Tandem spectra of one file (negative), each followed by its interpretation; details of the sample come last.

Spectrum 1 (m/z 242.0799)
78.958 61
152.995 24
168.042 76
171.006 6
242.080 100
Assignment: The ion is C7H17NO6P-. Confidence 1.00. Eluted at 509 s. CE 30.
Peak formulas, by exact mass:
  78.958 O3P-
  152.995 C3H6O5P- (loss of C4H11NO)
  168.042 C4H11NO4P- (loss of C3H6O2)
  171.006 C3H8O6P- (loss of C4H9N)
  242.080 precursor

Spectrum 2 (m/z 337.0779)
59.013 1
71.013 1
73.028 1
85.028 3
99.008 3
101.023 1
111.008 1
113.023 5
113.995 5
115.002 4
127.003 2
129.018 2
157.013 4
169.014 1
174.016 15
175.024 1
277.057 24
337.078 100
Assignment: Level 3: C12H18O11 | [M-H]- | ascorbyl glucoside or isomer | O=C1OC(C(O)CO)C(O)=C1OC1OC(CO)C(O)C(O)C1O. Class: Lipids and lipid-like molecules / Fatty Acyls. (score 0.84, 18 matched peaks). Eluted at 513 s. CE 30.
Peak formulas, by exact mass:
  59.013 C2H3O2-
  71.013 C3H3O2-
  73.028 C3H5O2-
  85.028 C4H5O2-
  99.008 C4H3O3-
  101.023 C4H5O3-
  111.008 C5H3O3-
  113.023 C5H5O3-
  115.002 C4H3O4-
  127.003 C5H3O4-
  129.018 C5H5O4-
  157.013 C6H5O5-
  277.057 C10H13O9- (loss of C2H4O2)
  337.078 precursor

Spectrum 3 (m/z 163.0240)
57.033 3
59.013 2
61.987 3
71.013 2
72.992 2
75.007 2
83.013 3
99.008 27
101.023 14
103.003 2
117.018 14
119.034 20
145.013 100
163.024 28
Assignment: Level 3: related to the [M-H]- ion of 3-Hydroxyglutaric acid, O=C(O)CC(O)CC(=O)O, with +O (+15.9949 Da). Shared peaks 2, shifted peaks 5. Formula C5H8O6, [M-H]-. Likely change: an extra oxygen (hydroxylated or oxidized form). Treat the relationship as a lead only. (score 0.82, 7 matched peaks). Eluted at 515 s. CE 30.
Peak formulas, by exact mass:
  57.033 C3H5O-
  59.013 C2H3O2-
  75.007 C2H3O3- (loss of C3H4O3)
  101.023 C4H5O3- (loss of CH2O3)
  103.003 C3H3O4- (loss of C2H4O2)
  117.018 C4H5O4- (loss of CH2O2)
  119.034 C4H7O4- (loss of CO2)
  145.013 C5H5O5- (loss of H2O)
  163.024 precursor

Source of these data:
Organism: Arabidopsis thaliana
Instrument: Thermo Q Exactive HF hybrid Orbitrap
Sample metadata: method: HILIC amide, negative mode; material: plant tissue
Study: Arabidopsis Nit1 knockout metabolomics
